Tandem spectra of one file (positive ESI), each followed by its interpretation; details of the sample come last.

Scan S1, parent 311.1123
69.034 2
69.071 2
79.022 2
85.029 4 C4H5O2+
97.029 4 C5H5O2+
107.050 4
131.049 100 C9H7O+
132.053 5
136.076 4
147.044 5 C9H7O2+
148.048 5
149.060 59 C9H9O2+
192.041 3
193.045 5
211.772 2
221.046 3
232.929 4
250.941 2
257.304 2
273.074 3
288.927 4
Call: Ion C15H19O7+, likely [M+H]+ of C15H18O7; structure open. It comes off at 2.2 min.
Chance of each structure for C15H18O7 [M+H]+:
  26% 1-O-trans-cinnamoyl-beta-D-glucopyranose, O=C(C=Cc1ccccc1)OC1OC(CO)C(O)C(O)C1O
  5% t-Cinnamoyl glucose, O=C(C=Cc1ccccc1)OCC1OC(O)C(O)C(O)C1O
  69% not listed

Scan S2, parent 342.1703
151.075 9 C9H11O2+
163.063 2
165.091 3
176.071 3
178.086 100 C10H12NO2+
179.090 5
192.102 1
296.103 1
311.127 2
327.147 1
342.170 100 C20H24NO4+ (precursor)
Call: Composition C20H24NO4+; not identified further. Class: Protoberberine alkaloids and derivatives. It comes off at 2.2 min.

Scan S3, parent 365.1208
50.959 2
64.982 2
95.049 27 C6H7O+
97.028 2
97.065 10 C6H9O+
97.907 2
117.070 4 C9H9+
127.038 3 C6H7O3+ from *C(O)C1CC=CC(=O)O1
145.065 2 C10H9O+
149.011 3
149.021 23 C6H6NaO3+
151.112 3
163.077 2
179.032 4 C7H8NaO4+
193.050 8
205.087 5 C12H13O3+
206.928 3
245.078 14 C12H14NaO4+
249.960 2
305.099 100 C14H18NaO6+ (C2H4O2 lost)
306.103 11
308.300 3
325.917 2
365.120 61 C16H22NaO8+ (precursor)
Call: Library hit: [(E)-3-acetyloxy-6,7-dihydroxy-7-(6-oxo-2,3-dihydropyran-2-yl)hept-4-en-2-yl] acetate; C16H22O8; [M+Na]+; CC(=O)OC(C)C(C=CC(O)C(O)C1CC=CC(=O)O1)OC(C)=O. Compound class: Organic acids and derivatives / Carboxylic acids and derivatives. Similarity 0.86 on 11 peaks. It comes off at 2.3 min.

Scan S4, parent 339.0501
145.028 1 C9H5O2+
163.039 2
165.070 1
177.055 3
178.026 1
181.065 1
209.060 1 C14H9O2+
221.060 2 C15H9O2+
227.070 1
237.055 6 C15H9O3+
239.071 1 C15H11O3+ (C3O4 lost)
249.055 3 C16H9O3+ (C2H2O4 lost)
251.034 3
253.049 6 C15H9O4+ (C3H2O3 lost)
255.065 1 C15H11O4+ (C3O3 lost)
265.049 14 C16H9O4+ (C2H2O3 lost)
266.053 1
277.048 2 C17H9O4+ (CH2O3 lost)
283.059 1 C16H11O5+ (C2O2 lost)
293.044 10 C17H9O5+ (CH2O2 lost)
294.048 1
295.059 1 C17H11O5+ (CO2 lost)
297.040 2 C16H9O6+ (C2H2O lost)
311.054 1 C17H11O6+ (CO lost)
313.071 1
321.039 14
322.042 2
339.050 100 C18H11O7+ (precursor)
Call: Ion C18H11O7+, likely [M+H]+ of C18H10O7; structure open. It comes off at 2.3 min.

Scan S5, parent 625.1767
57.034 1 C3H5O+
71.049 10 C4H7O+
85.029 16 C4H5O2+
97.029 1 C5H5O2+
127.039 1
129.055 4 C6H9O3+
302.042 2
317.066 100 C16H13O7+
318.069 10
Call: [M+H]+ of isorhamnetin-3-O-rutinoside (C28H32O16); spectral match. COc1cc(-c2oc3cc(O)cc(O)c3c(=O)c2OC2OC(COC3OC(C)C(O)C(O)C3O)C(O)C(O)C2O)ccc1O Stereochemistry is not determined. Class: Phenylpropanoids and polyketides > Flavonoids. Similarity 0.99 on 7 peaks. It comes off at 2.3 min.

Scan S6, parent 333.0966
165.055 7 C9H9O3+
171.081 17 C12H11O+
195.081 87 C14H11O+
197.096 15 C14H13O+
199.076 45 C13H11O2+
201.056 17
213.092 12
215.107 14 C14H15O2+
217.086 17 C13H13O3+
223.075 33 C15H11O2+
225.091 6 C15H13O2+
227.071 66 C14H11O3+
229.086 31 C14H13O3+
241.086 69 C15H13O3+ (C2H4O4 lost)
243.102 36 C15H15O3+ (C2H2O4 lost)
245.081 48 C14H13O4+ (C3H4O3 lost)
251.070 21 C16H11O3+ (CH6O4 lost)
255.065 15 C15H11O4+ (C2H6O3 lost)
269.034 12
269.081 100 C16H13O4+ (CH2O2 + H2O lost)
270.084 8
271.097 38 C16H15O4+ (CH2O3 lost)
273.076 8 C15H13O5+ (C2H4O2 lost)
287.090 7
289.107 7 C16H17O5+ (CO2 lost)
297.076 25 C17H13O5+ (2 H2O lost)
315.086 16 C17H15O6+ (H2O lost)
333.097 6 C17H17O7+ (precursor)
Call: Ion C17H17O7+, likely [M+H]+ of C17H16O7; structure open. It comes off at 2.3 min.
Chance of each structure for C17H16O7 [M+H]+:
  10% CC1=CC(=O)c2c(O)c3c(c(O)c2C1=O)C(C)OC(CC(=O)O)C3
  90% not listed

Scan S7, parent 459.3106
83.086 28 C6H11+
95.049 13 C6H7O+
95.086 30 C7H11+
111.080 53 C7H11O+
113.096 26 C7H13O+
121.101 13 C9H13+
123.080 21 C8H11O+
141.127 14 C9H17O+
145.101 14 C11H13+
147.044 29 C9H7O2+
152.034 40
173.096 19 C12H13O+
173.133 63 C13H17+
179.143 25 C12H19O+
215.143 13 C15H19O+
253.159 13 C18H21O+
283.169 12 C19H23O2+
293.189 16
301.180 58 C19H25O3+
311.200 50 C21H27O2+
329.211 86 C21H29O3+
347.222 22 C21H31O4+
353.212 13
357.207 19 C22H29O4+
371.222 100 C23H31O4+ (C5H12O lost)
372.225 13
441.300 63 C28H41O4+ (H2O lost)
459.311 63 C28H43O5+ (precursor)
Call: Composition C28H43O5+; not identified further. Class: Steroids and steroid derivatives. It comes off at 2.3 min.

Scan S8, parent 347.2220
93.070 18 C7H9+
107.086 14 C8H11+
119.086 15 C9H11+
121.101 27 C9H13+
123.081 17
125.096 41
131.086 18 C10H11+
133.101 21 C10H13+
135.117 26 C10H15+
145.101 25 C11H13+
147.081 17 C10H11O+
151.112 19 C10H15O+
159.081 14 C11H11O+
159.117 36 C12H15+
169.101 18 C13H13+
171.081 20
173.096 43 C12H13O+
173.132 20 C13H17+
187.112 98 C13H15O+
191.107 27
205.123 24 C13H17O2+
241.159 14 C17H21O+
253.159 17 C18H21O+ (C3H10O3 lost)
293.190 56 C21H25O+ (3 H2O lost)
311.200 100 C21H27O2+ (2 H2O lost)
312.203 15
329.211 81 C21H29O3+ (H2O lost)
347.222 83 C21H31O4+ (precursor)
Call: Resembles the [M+H]+ spectrum of Canrenoic acid (CC12CCC(=O)C=C1C=CC1C2CCC2(C)C1CCC2(O)CCC(=O)O, m/z 359.2217); the precursor differs by -C. Formula C21H30O4, [M+H]+. The link is tentative. May be an in-source fragment of S7. It comes off at 2.3 min.

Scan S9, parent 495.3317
83.086 33 C6H11+
93.070 22 C7H9+
95.049 52 C6H7O+
95.086 49 C7H11+
107.086 14 C8H11+
111.080 31 C7H11O+
113.096 27 C7H13O+
121.101 31 C9H13+
123.080 14 C8H11O+
139.112 24 C9H15O+
145.101 40 C11H13+
159.117 18 C12H15+
173.096 18 C12H13O+
173.133 20 C13H17+
179.143 100 C12H19O+
191.107 11 C12H15O2+
219.138 50 C14H19O2+
283.169 13
293.190 11
301.180 12
303.196 13 C19H27O3+
311.200 22
329.211 35
339.196 17
357.206 56
371.222 54
441.300 16 C28H41O4+ (3 H2O lost)
459.311 48 C28H43O5+ (2 H2O lost)
Call: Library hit: CC(CC(O)C(C)(O)C1CCC2(O)C3=C(CCC12C)C1(C)CC(O)C(O)CC1C(=O)C3)C(C)(C)O; C28H46O7; [M+H]+. Isomers are not excluded. It comes off at 2.3 min.

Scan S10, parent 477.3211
83.086 13 C6H11+
93.070 10 C7H9+
95.049 29 C6H7O+
95.086 50 C7H11+
111.081 18 C7H11O+
113.096 39 C7H13O+
121.101 12 C9H13+
139.112 12 C9H15O+
141.127 10 C9H17O+
145.101 15 C11H13+
157.122 9 C9H17O2+
173.133 11 C13H17+
179.143 69 C12H19O+
219.138 24 C14H19O2+
283.169 20
299.164 10
301.179 100 C19H25O3+
302.183 11
311.200 17
329.211 35 C21H29O3+
339.196 12
347.222 11 C21H31O4+
353.211 9
357.206 38
423.290 11 C28H39O3+ (3 H2O lost)
441.300 22 C28H41O4+ (2 H2O lost)
459.311 53 C28H43O5+ (H2O lost)
460.313 10
Call: Composition C28H45O6+; not identified further. Class: Steroids and steroid derivatives. It comes off at 2.4 min.

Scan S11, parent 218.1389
55.055 3
72.081 100 C4H10N+
73.065 3
73.084 2
118.086 34 C5H12NO2+
172.133 42 C9H18NO2+ (CH2O2 lost)
173.137 2
200.128 1
218.139 2 C10H20NO4+ (precursor)
Call: Composition C10H20NO4+; not identified further. Class: Carboxylic acids and derivatives. It comes off at 2.4 min.

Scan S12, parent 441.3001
83.086 14 C6H11+
85.029 8 C4H5O2+
95.086 9 C7H11+
111.080 14 C7H11O+
113.096 7 C7H13O+
145.101 9 C11H13+
173.133 44 C13H17+
175.039 6 C10H7O3+
191.107 5 C12H15O2+
203.070 13 C12H11O3+
209.116 5 C12H17O3+
215.180 10 C16H23+
227.071 8 C14H11O3+
233.190 5 C16H25O+
245.081 100 C14H13O4+
263.091 6
273.075 7
293.189 5 C21H25O+
301.179 9 C19H25O3+
311.200 17 C21H27O2+
329.211 40 C21H29O3+
330.214 5
331.226 5 C21H31O3+
339.196 5 C22H27O3+
353.211 15 C23H29O3+ (C5H12O lost)
407.134 11
423.290 11 C28H39O3+ (H2O lost)
441.300 30 C28H41O4+ (precursor)
Call: Ion formula probably C28H41O4+. It comes off at 2.4 min.

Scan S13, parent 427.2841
69.070 44 C5H9+
81.070 7 C6H9+
95.086 5 C7H11+
97.065 17 C6H9O+
99.081 7 C6H11O+
109.101 5 C8H13+
125.096 7 C8H13O+
137.060 4 C8H9O2+
195.117 5 C15H15+
195.138 5 C12H19O2+
205.101 5 C16H13+
207.117 20 C16H15+
232.124 7
247.097 18 C14H15O4+
247.149 33
248.099 4
265.158 59 C19H21O+
266.162 6
283.169 100 C19H23O2+
284.174 18
295.207 7 C21H27O+
301.179 21 C19H25O3+
353.211 5 C23H29O3+ (C4H10O lost)
377.017 4
391.265 7 C27H35O2+ (2 H2O lost)
409.272 46 C27H37O3+ (H2O lost)
410.278 6
427.284 7 C27H39O4+ (precursor)
Call: Composition C27H39O4+; not identified further. It comes off at 2.4 min.

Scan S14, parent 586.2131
71.049 15 C4H7O+
85.028 25 C4H5O2+
107.049 100 C7H7O+
108.053 2
119.049 6 C8H7O+
121.065 3
123.045 2
129.054 11 C6H9O3+
145.065 2
149.024 2
149.060 5 C9H9O2+
158.997 2
161.060 17 C10H9O2+
167.034 53 C8H7O4+
187.076 6 C12H11O2+
205.086 2
209.045 3
217.087 3
223.097 6 C12H15O4+
243.066 2
259.059 2
261.075 3
313.070 6 C17H13O6+
338.064 2
353.103 9
355.203 2
371.114 2
517.315 2
Call: Ion C26H36NO14+, likely [M+NH4]+ of C26H32O14; structure open. It comes off at 2.4 min.

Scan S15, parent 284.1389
70.066 1
121.029 1
125.072 2 C6H9N2O+
130.065 100 C9H8N+ indolylmethyl (quinolinium)
131.069 4
132.081 5 C9H10N+ from *Cc1c[nH]c2ccccc12
159.093 1 C10H11N2+ tryptophan immonium
170.060 11 C11H8NO+
284.139 16 C16H18N3O2+ (precursor)
Call: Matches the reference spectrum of cyclo(L-Trp-L-Pro). Formula C16H17N3O2, ion [M+H]+, structure O=C1NC(Cc2c[nH]c3ccccc23)C(=O)N2CCCC12. Compound class: Carboxylic acids and derivatives. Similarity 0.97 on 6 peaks. It comes off at 2.4 min.

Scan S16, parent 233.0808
72.081 2
145.028 1 C9H5O2+ (C4H8O2 lost)
158.097 2
159.100 1
160.112 1
189.013 1
190.062 1
191.070 15 C11H11O3+ (C2H2O lost)
192.074 1
198.018 2
204.102 1
210.950 1
215.070 12 C13H11O3+ (H2O lost)
216.074 1
233.081 100 C13H13O4+ (precursor)
Call: Composition C13H13O4+; not identified further. May be an in-source fragment. It comes off at 2.4 min.

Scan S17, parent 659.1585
92.980 1
177.055 1
180.816 1
197.121 1
203.054 1
259.078 1
320.030 6 C16H9NaO6+•
335.053 53 C17H12NaO6+
336.056 6
341.063 8 C16H14NaO7+
347.096 10 C12H20NaO10+
497.103 5
511.087 1
659.159 100 C29H32NaO16+ (precursor)
Call: Ion C29H32NaO16+, likely [M+Na]+ of C29H32O16; structure open. It comes off at 2.4 min.

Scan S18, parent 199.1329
55.055 32 C4H7+
55.935 5
57.034 9 C3H5O+
67.055 23 C5H7+
69.070 11 C5H9+
71.049 9 C4H7O+
72.081 64
74.097 6
79.054 31 C6H7+
81.070 75 C6H9+
83.049 14 C5H7O+
85.065 11 C5H9O+
88.969 7
93.070 22 C7H9+
97.101 53 C7H13+
107.086 91 C8H11+ (C3H8O3 lost)
121.101 8 C9H13+ (C2H6O3 lost)
125.096 100 C8H13O+ (C3H6O2 lost)
128.951 32
135.117 17 C10H15+ (CH2O2 + H2O lost)
135.945 11
139.112 10 C9H15O+ (C2H4O2 lost)
146.961 20
153.956 6
158.961 10
163.112 8 C11H15O+ (2 H2O lost)
172.133 12
181.122 13 C11H17O2+ (H2O lost)
Call: Composition C11H19O3+; not identified further. It comes off at 2.5 min.

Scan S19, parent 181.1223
55.055 100 C4H7+
57.034 19 C3H5O+
67.055 20 C5H7+
69.034 9 C4H5O+
69.070 30 C5H9+
71.049 21 C4H7O+
79.054 33 C6H7+
81.070 44 C6H9+
83.049 51 C5H7O+ (C6H10O lost)
84.960 14
93.070 47 C7H9+ (C4H8O2 lost)
95.085 13 C7H11+ (C4H6O2 lost)
97.065 7 C6H9O+ (C5H8O lost)
97.101 24 C7H13+ (C4H4O2 lost)
105.070 7 C8H9+ (C3H8O2 lost)
107.086 79 C8H11+ (C3H6O2 lost)
109.065 6 C7H9O+ (C4H8O lost)
109.101 9 C8H13+ (C3H4O2 lost)
119.085 6 C9H11+ (C2H6O2 lost)
121.101 16 C9H13+ (C2H4O2 lost)
125.096 38 C8H13O+ (C3H4O lost)
135.117 24 C10H15+ (CH2O2 lost)
137.096 20 C9H13O+ (C2H4O lost)
139.112 11 C9H15O+ (C2H2O lost)
145.101 9 C11H13+ (2 H2O lost)
159.007 10
163.112 15 C11H15O+ (H2O lost)
181.122 26 C11H17O2+ (precursor)
Call: Composition C11H17O2+; not identified further. It comes off at 2.5 min.

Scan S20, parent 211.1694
55.055 9 C4H7+
56.965 8
67.055 10 C5H7+
69.070 22 C5H9+
81.070 17 C6H9+
83.049 14 C5H7O+
83.086 10 C6H11+
93.070 9 C7H9+
95.086 32 C7H11+
105.070 7 C8H9+
107.086 20 C8H11+
109.065 11 C7H9O+
109.101 100 C8H13+
119.086 30
121.101 14 C9H13+ (C4H10O2 lost)
123.044 14
123.080 13 C8H11O+ (C5H12O lost)
123.117 9 C9H15+ (C4H8O2 lost)
128.986 7
133.101 34 C10H13+ (C3H10O2 lost)
135.117 99 C10H15+ (C3H8O2 lost)
137.096 17 C9H13O+ (C4H10O lost)
149.133 8 C11H17+ (C2H6O2 lost)
151.112 9 C10H15O+ (C3H8O lost)
151.148 14 C11H19+ (C2H4O2 lost)
167.071 9
175.148 38 C13H19+ (2 H2O lost)
193.159 24 C13H21O+ (H2O lost)
Call: Composition C13H23O2+; not identified further. It comes off at 2.5 min.

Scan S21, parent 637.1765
69.034 2
85.029 5
97.028 2
127.039 1
298.047 9
299.050 1
313.070 100 C17H13O6+
314.073 11
355.082 2 C19H15O7+
475.124 64 C23H23O11+
476.127 10
Call: Level 2: Germanasim E | C29H32O16 | [M+H]+ | c12c(OC)c3c(cc1occ(-c1ccc(OC4OC(COC5OC(CO)C(O)C(O)C5O)C(O)C(O)C4O)cc1)c2=O)OCO3 Stereochemistry is not determined. (Phenylpropanoids and polyketides > Isoflavonoids). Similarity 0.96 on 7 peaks. It comes off at 2.5 min.

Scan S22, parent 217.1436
55.055 17 C4H7+
57.034 5 C3H5O+
67.055 12 C5H7+
69.034 5 C4H5O+
69.070 7 C5H9+
71.049 10 C4H7O+
72.081 82
79.054 12 C6H7+
81.070 41 C6H9+
83.049 13 C5H7O+
85.065 5 C5H9O+
93.070 9 C7H9+
97.065 6 C6H9O+
97.101 28 C7H13+
107.086 52 C8H11+
118.086 28
125.060 22
125.096 100 C8H13O+ (C3H8O3 lost)
126.100 4
135.117 11 C10H15+ (CH6O4 lost)
137.096 4
139.112 6 C9H15O+ (C2H6O3 lost)
143.070 19 C7H11O3+ (C4H10O lost)
143.107 3
153.127 4
163.112 6 C11H15O+ (3 H2O lost)
172.133 34
181.122 36 C11H17O2+ (2 H2O lost)
Call: Composition C11H21O4+; not identified further. Class: Oxolanes. It comes off at 2.5 min.

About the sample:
Instrument: Q-Exactive plus
Study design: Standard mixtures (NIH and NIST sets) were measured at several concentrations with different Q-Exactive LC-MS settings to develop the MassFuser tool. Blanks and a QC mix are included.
Sample metadata: method: MS1 resolution 35K, TOP4; dose: concentration level 1; run type: standard; material: NIH standard mixture
Data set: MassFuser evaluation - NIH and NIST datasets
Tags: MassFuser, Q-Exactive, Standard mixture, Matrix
